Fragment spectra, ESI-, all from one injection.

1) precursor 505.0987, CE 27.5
s [> 50 %] | 300.0275 [C15H8O7-•]
m [15–50 %] | 271.0244, 505.0986 [C23H21O13- precursor], 255.0297
w [≤ 15 %] | 301.0329, 423.6862, 59.0138, 243.0297 [C13H7O5-], 299.0197, 272.0283, 71.0139, 424.1880, 445.0778, 151.0038, 61.9883, 89.0246, 255.1599, 73.0295
Assignment: Tentative: Quercetin-3-O-glucosyl-6''-acetate (C23H22O13, [M-H]-), c12c(O)cc(O)cc1oc(-c1ccc(O)c(O)c1)c(OC1OC(COC(C)=O)C(O)C(O)C1O)c2=O, or a close isomer. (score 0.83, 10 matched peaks).

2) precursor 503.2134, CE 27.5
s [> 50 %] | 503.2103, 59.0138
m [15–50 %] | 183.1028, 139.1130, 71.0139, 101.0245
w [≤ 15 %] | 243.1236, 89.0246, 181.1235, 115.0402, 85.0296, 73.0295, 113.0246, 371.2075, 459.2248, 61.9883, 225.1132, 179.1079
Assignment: Not annotated.

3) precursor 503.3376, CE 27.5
s [> 50 %] | 503.3382 [C30H47O6- precursor], 279.2329 [C18H31O2-]
m [15–50 %] | 59.0138 [C2H3O2-]
w [≤ 15 %] | 123.0454 [C7H7O2-], 441.3375 [C29H45O3- (CH2O3 lost)], 459.3497 [C29H47O4- (CO2 lost)], 61.9883, 423.3262 [C29H43O2- (CH4O4 lost)], 98.0375, 78.9590, 70.0766, 485.3297, 443.2721, 97.0661, 242.0797, 123.0811, 167.0710, 415.3570
Assignment: The ion is C30H47O6-. Estimated probability 0.92.

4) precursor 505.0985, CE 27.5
s [> 50 %] | 169.0144 [C7H5O5-], 313.0565 [C13H13O9-], 505.0984 [C23H21O13- precursor], 125.0246 [C6H5O3-], 176.0116
m [15–50 %] | 191.0351 [C10H7O4-], 61.9883, 71.0138 [C3H3O2-]
w [≤ 15 %] | 173.0456 [C7H9O5-], 59.0138 [C2H3O2-], 123.0090, 177.0193 [C9H5O4-], 116.9288, 107.0142, 179.0350 [C9H7O4-], 353.0883 [C16H17O9-], 135.0455 [C8H7O2-], 191.0558 [C7H11O6-]
Assignment: The ion is C23H21O13-. Estimated probability 1.00.

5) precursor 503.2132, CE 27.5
s [> 50 %] | 59.0138 [C2H3O2-]
m [15–50 %] | 443.1924 [C21H31O10- (C2H4O2 lost)], 71.0138 [C3H3O2-], 89.0245 [C3H5O3-]
w [≤ 15 %] | 101.0246 [C4H5O3-], 119.0352 [C4H7O4-], 113.0247 [C5H5O3-], 179.0563 [C6H11O6-], 96.9602, 61.9883, 85.0296 [C4H5O2-], 96.9696, 444.1964, 161.0457
Assignment: The ion is C23H35O12-. Estimated probability 1.00.

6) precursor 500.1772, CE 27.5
s [> 50 %] | 117.0196 [C4H5O4-], 87.0089 [C3H3O3-]
m [15–50 %] | 220.0979 [C12H14NO3-], 382.1508 [C18H24NO8-], 99.0089 [C4H3O3-], 164.0719 [C9H10NO2-]
w [≤ 15 %] | 500.1783 [C22H30NO12- precursor], 136.0769 [C8H10NO-], 96.9603, 134.0617 [C8H8NO-], 61.9883, 96.9695, 383.1541, 465.0652, 59.0139, 221.1017, 169.0145
Assignment: Tentative composition C22H30NO12-. Estimated probability 0.77.

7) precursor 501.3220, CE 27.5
s [> 50 %] | 501.3219 [C30H45O6- precursor], 441.3007 [C28H41O4- (C2H4O2 lost)]
m [15–50 %] | 59.0138 [C2H3O2-]
w [≤ 15 %] | 442.3044, 402.2422, 439.3205, 370.2506
Assignment: The ion is C30H45O6-. Estimated probability 0.99.

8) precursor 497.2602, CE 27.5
s [> 50 %] | 305.1969 [C15H29O6-], 59.0138 [C2H3O2-], 437.2392 [C20H37O10- (C2H4O2 lost)]
m [15–50 %] | 101.0246 [C4H5O3-], 131.0352 [C5H7O4-], 71.0138 [C3H3O2-], 85.0296 [C4H5O2-], 73.0295 [C3H5O2-], 113.0247 [C5H5O3-]
w [≤ 15 %] | 161.0458 [C6H9O5-], 83.0139 [C4H3O2-], 89.0246 [C3H5O3-], 306.2008, 99.0090 [C4H3O3-], 61.9883, 438.2427, 55.0188, 57.0345
Assignment: C22H41O12-; most likely C20H38O10 as [M+CH3COO]-. No structure assigned. Estimated probability 0.87.

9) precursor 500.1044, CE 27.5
s [> 50 %] | 271.0457 [C11H11O8-], 437.1087, 211.0249 [C9H7O6-]
m [15–50 %] | 169.0144 [C7H5O5-], 125.0246 [C6H5O3-], 61.9883, 59.0138 [C2H3O2-], 168.0067 [C7H4O5-•]
w [≤ 15 %] | 331.0667 [C13H15O10-], 71.0138 [C3H3O2-], 438.1126, 123.0089, 151.0039, 101.0246 [C4H5O3-], 272.0495, 89.0244 [C3H5O3-], 152.9961, 140.0118
Assignment: The ion is C20H22NO14-. Estimated probability 1.00.

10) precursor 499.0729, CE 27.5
s [> 50 %] | 499.0727 [C20H19O15- precursor], 141.0196 [C6H5O4-], 455.0829 [C19H19O13- (CO2 lost)], 184.0015 [C7H4O6-•]
m [15–50 %] | 140.0118 [C6H4O4-•], 166.9988, 303.0725 [C12H15O9-], 169.0144 [C7H5O5-], 194.9936, 139.0039, 123.0090, 125.0247 [C6H5O3-], 271.0457 [C11H11O8-], 220.0981, 277.1194
w [≤ 15 %] | 347.0620 [C13H15O11-], 382.1506, 211.0251 [C9H7O6-]
Assignment: The ion is C20H19O15-. Estimated probability 1.00.

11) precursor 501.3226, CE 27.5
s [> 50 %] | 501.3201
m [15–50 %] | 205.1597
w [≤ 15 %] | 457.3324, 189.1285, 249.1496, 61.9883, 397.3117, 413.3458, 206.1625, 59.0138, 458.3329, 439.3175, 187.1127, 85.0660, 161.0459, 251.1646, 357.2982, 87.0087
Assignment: Unassigned.

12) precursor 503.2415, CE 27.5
s [> 50 %] | 245.0431 [C6H14O8P-], 152.9960 [C3H6O5P-]
m [15–50 %] | 78.9591 [O3P-], 275.2016 [C18H27O2-], 503.2417 [C24H40O9P- precursor], 231.2120 [C17H27-], 171.0068 [C3H8O6P-], 441.3383
w [≤ 15 %] | 59.0138 [C2H3O2-], 61.9883, 459.3454, 96.9698 [H2O4P-], 485.3283, 85.0659 [C5H9O-], 276.2049, 87.0453, 425.3055, 246.0465
Assignment: Lipid: LPG 18:4 (C24H41O9P, [M-H]-).

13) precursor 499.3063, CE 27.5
s [> 50 %] | 499.3062 [C30H43O6- precursor]
m [15–50 %] | 437.3061 [C29H41O3- (CH2O3 lost)]
w [≤ 15 %] | 481.2958 [C30H41O5- (H2O lost)], 453.3014 [C29H41O4- (CH2O2 lost)], 365.2850 [C26H37O-], 469.2963 [C29H41O5- (CH2O lost)], 438.3090, 482.3019, 349.2517, 455.3154, 61.9883, 421.2769, 59.0137, 454.3018, 57.0344, 96.9604, 361.2892
Assignment: The ion is C30H43O6-. Estimated probability 0.99.

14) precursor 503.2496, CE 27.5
s [> 50 %] | 503.2504 [C24H39O11- precursor], 59.0138 [C2H3O2-]
m [15–50 %] | 71.0138 [C3H3O2-], 207.1391 [C13H19O2-], 101.0246 [C4H5O3-], 209.1184 [C12H17O3-]
w [≤ 15 %] | 85.0296 [C4H5O2-], 371.2074 [C19H31O7-], 89.0245 [C3H5O3-], 113.0246 [C5H5O3-], 161.0458 [C6H9O5-], 165.1286 [C11H17O-], 73.0295 [C3H5O2-], 183.1391 [C11H19O2-], 227.1290 [C12H19O4-], 485.2382 [C24H37O10- (H2O lost)], 131.0351 [C5H7O4-], 61.9883
Assignment: C24H39O11-; most likely C24H40O11 as [M-H]-. No structure assigned. Estimated probability 0.94.

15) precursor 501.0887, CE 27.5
s [> 50 %] | 465.0671 [C20H17O13- (2 H2O lost)]
m [15–50 %] | 123.0090, 152.0117 [C7H4O4-•], 95.0140 [C5H3O2-], 108.0219 [C6H4O2-•], 166.9988
w [≤ 15 %] | 139.0039, 421.0779 [C19H17O11- (CH4O4 lost)], 169.0145 [C7H5O5-], 109.0297 [C6H5O2-], 96.9602, 125.0247 [C6H5O3-], 466.0703, 59.0138 [C2H3O2-], 153.0196 [C7H5O4-], 61.9883, 151.0040, 141.0197 [C6H5O4-]
Assignment: Formula C20H22O15 ([M-H]-), rings plus double bonds: 10. No structure assigned.

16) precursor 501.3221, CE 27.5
s [> 50 %] | 501.3219 [C30H45O6- precursor]
w [≤ 15 %] | 457.3328 [C29H45O4- (CO2 lost)], 125.0974 [C8H13O-], 395.2979, 59.0137 [C2H3O2-]
Assignment: The ion is C30H45O6-. Estimated probability 0.99.

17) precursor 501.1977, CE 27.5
s [> 50 %] | 501.1978 [C23H33O12- precursor]
m [15–50 %] | 169.0145 [C7H5O5-], 125.0247 [C6H5O3-]
w [≤ 15 %] | 123.0090, 151.0039, 271.0459 [C11H11O8-], 211.0249 [C9H7O6-], 59.0138 [C2H3O2-], 61.9883, 168.0066 [C7H4O5-•], 71.0138 [C3H3O2-], 139.0040, 107.0141, 101.0246 [C4H5O3-], 140.0120, 111.0091 [C5H3O3-], 89.0245 [C3H5O3-], 313.0573 [C13H13O9-]
Assignment: The ion is C23H33O12-. Estimated probability 1.00.

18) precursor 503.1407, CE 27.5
s [> 50 %] | 503.1402 [C21H27O14- precursor], 125.0247 [C6H5O3-], 168.0067 [C7H4O5-•]
m [15–50 %] | 149.9961, 124.0169 [C6H4O3-•], 169.0145 [C7H5O5-]
w [≤ 15 %] | 123.0091, 85.0660 [C5H9O-], 313.0565 [C13H13O9-], 137.0249 [C7H5O3-], 331.0668 [C13H15O10-], 69.0346 [C4H5O-], 97.0295 [C5H5O2-], 151.0041, 126.0285, 95.0140, 113.0611, 139.0404
Assignment: Tentative composition C21H27O14-. Estimated probability 0.63.

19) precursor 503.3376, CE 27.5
s [> 50 %] | 305.2121 [C19H29O3-]
m [15–50 %] | 85.0660 [C5H9O-], 503.3379 [C30H47O6- precursor]
w [≤ 15 %] | 306.2155, 69.0345, 109.0661, 303.1972, 197.1188
Assignment: Tentative composition C30H47O6-. Estimated probability 0.87.

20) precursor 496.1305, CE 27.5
s [> 50 %] | 433.1350
m [15–50 %] | 169.0145 [C7H5O5-], 125.0247 [C6H5O3-]
w [≤ 15 %] | 123.0090, 61.9883, 88.9882 [C2HO4-], 151.0040, 434.1385, 71.0138 [C3H3O2-], 59.0138 [C2H3O2-], 89.0245 [C3H5O3-], 271.0464 [C11H11O8-], 139.0039, 168.0065, 313.0572, 101.0246, 72.9931, 85.0296
Assignment: Level 4: C18H26NO15-.

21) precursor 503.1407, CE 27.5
s [> 50 %] | 503.1410 [C21H27O14- precursor], 169.0145 [C7H5O5-]
m [15–50 %] | 125.0247 [C6H5O3-], 373.0778 [C15H17O11-], 123.0090, 85.0660 [C5H9O-], 345.0827 [C14H17O10-], 151.0039, 59.0139 [C2H3O2-], 71.0138 [C3H3O2-], 73.0295 [C3H5O2-]
w [≤ 15 %] | 183.0301 [C8H7O5-], 107.0141, 211.0250 [C9H7O6-], 83.0140 [C4H3O2-], 61.9883, 115.0402 [C5H7O3-], 113.0248 [C5H5O3-]
Assignment: The ion is C21H27O14-. Estimated probability 0.99.

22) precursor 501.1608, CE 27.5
s [> 50 %] | 59.0138 [C2H3O2-], 89.0245 [C3H5O3-], 71.0139 [C3H3O2-], 125.0246 [C6H5O3-], 293.0876 [C11H17O9-]
m [15–50 %] | 169.0144, 149.0457 [C5H9O5-], 101.0245 [C4H5O3-], 271.0462, 61.9883, 147.0455, 211.0247, 113.0246 [C5H5O3-], 123.0090, 131.0352 [C5H7O4-], 85.0295 [C4H5O2-], 161.0457 [C6H9O5-]
w [≤ 15 %] | 168.0067
Assignment: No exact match. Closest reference: Rosarin, OCC1OC(OCC2OC(OCC=Cc3ccccc3)C(O)C(O)C2O)C(O)C1O ([M+HCOO]- 473.1664), shifted by +27.9949 (+CO). Likely C21H28O11, observed as [M+HCOO]-. The scaffold is a hypothesis.

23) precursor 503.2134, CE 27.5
s [> 50 %] | 59.0138 [C2H3O2-]
m [15–50 %] | 443.1925 [C21H31O10- (C2H4O2 lost)], 89.0246 [C3H5O3-], 71.0139 [C3H3O2-]
w [≤ 15 %] | 101.0246 [C4H5O3-], 119.0353 [C4H7O4-], 179.0562 [C6H11O6-], 113.0247 [C5H5O3-], 161.0460 [C6H9O5-], 61.9884, 444.1964, 85.0296, 111.0453, 143.0353, 301.1283
Assignment: The ion is C23H35O12-. Estimated probability 1.00.

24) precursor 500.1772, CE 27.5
s [> 50 %] | 117.0196 [C4H5O4-], 87.0089 [C3H3O3-]
m [15–50 %] | 220.0979 [C12H14NO3-], 382.1508 [C18H24NO8-], 99.0089 [C4H3O3-], 164.0719 [C9H10NO2-]
w [≤ 15 %] | 500.1783 [C22H30NO12- precursor], 136.0769 [C8H10NO-], 96.9603, 134.0617 [C8H8NO-], 61.9883, 96.9695, 383.1541, 465.0652, 59.0139, 221.1017, 169.0145
Assignment: Tentative composition C22H30NO12-. Estimated probability 0.77.

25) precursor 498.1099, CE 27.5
s [> 50 %] | 435.1144
m [15–50 %] | 169.0145 [C7H5O5-]
w [≤ 15 %] | 125.0246 [C6H5O3-], 123.0091, 436.1178, 151.0038, 271.0463 [C11H11O8-], 61.9884, 71.0138 [C3H3O2-], 59.0139, 107.0142, 139.0042, 211.0247, 101.0247, 313.0567, 89.0245, 168.0061
Assignment: Formula only (level 4): ion C17H24NO16-; adduct uncertain.

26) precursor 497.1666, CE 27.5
s [> 50 %] | 497.1654 [C23H29O12- precursor], 168.0066 [C7H4O5-•], 125.0246 [C6H5O3-]
m [15–50 %] | 149.9961, 124.0169 [C6H4O3-•]
w [≤ 15 %] | 61.9883, 169.0144 [C7H5O5-], 123.0090, 151.0041, 69.0347 [C4H5O-], 261.0765, 59.0139, 97.0298 [C5H5O2-], 137.0247, 313.0563, 83.0138, 95.0140 [C5H3O2-], 71.0139
Assignment: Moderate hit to cypellocarpin A, CC(C)(O)C1CC=C(C(=O)OCC2OC(Oc3cc(C(=O)O)cc(O)c3O)C(O)C(O)C2O)CC1; C23H30O12 as [M-H]-. The formula is firmer than the structure. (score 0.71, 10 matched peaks).

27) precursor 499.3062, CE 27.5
s [> 50 %] | 499.3061 [C30H43O6- precursor]
w [≤ 15 %] | 419.2954 [C29H39O2- (CH4O4 lost)], 437.3066 [C29H41O3- (CH2O3 lost)], 403.2625, 481.2941, 420.2999, 60.9932 [CHO3-], 61.9882, 453.3005 [C29H41O4- (CH2O2 lost)], 455.3168 [C29H43O4- (CO2 lost)]
Assignment: The ion is C30H43O6-. Estimated probability 1.00.

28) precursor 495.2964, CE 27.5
s [> 50 %] | 495.2975 [C27H43O8- precursor]
m [15–50 %] | 155.0716 [C8H11O3-], 59.0138 [C2H3O2-]
w [≤ 15 %] | 261.1857 [C17H25O2-], 277.2172 [C18H29O2-], 61.9883, 433.2965 [C26H41O5- (CH2O3 lost)], 150.0688 [C9H10O2-•], 71.0139 [C3H3O2-], 435.2969, 83.0505 [C5H7O-], 121.0661 [C8H9O-], 477.2883, 245.1543 [C16H21O2-], 259.1699 [C17H23O2-], 71.0502 [C4H7O-], 295.2275 [C18H31O3-], 101.0248 [C4H5O3-]
Assignment: Tentative composition C27H43O8-. Estimated probability 0.81.

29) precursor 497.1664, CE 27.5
s [> 50 %] | 497.1659 [C23H29O12- precursor], 152.0117 [C7H4O4-•]
m [15–50 %] | 108.0219 [C6H4O2-•], 109.0297 [C6H5O2-], 153.0197 [C7H5O4-], 143.1080 [C8H15O2-], 155.1081 [C9H15O2-]
w [≤ 15 %] | 59.0138 [C2H3O2-], 125.0249 [C6H5O3-], 61.9884, 71.0139 [C3H3O2-], 89.0245 [C3H5O3-], 168.0065, 453.1759 [C22H29O10- (CO2 lost)], 137.0975 [C9H13O-], 199.0980 [C10H15O4-], 293.0880 [C11H17O9-], 85.0297 [C4H5O2-]
Assignment: The ion is C23H29O12-. Estimated probability 0.99.

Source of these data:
Species named by the depositors: Quercus aliena var. acutiserrata
MS platform: Q Exactive
Study: Reference metabolome of Quercus aliena var. acutiserrata, several tissues, redundant spectra removed
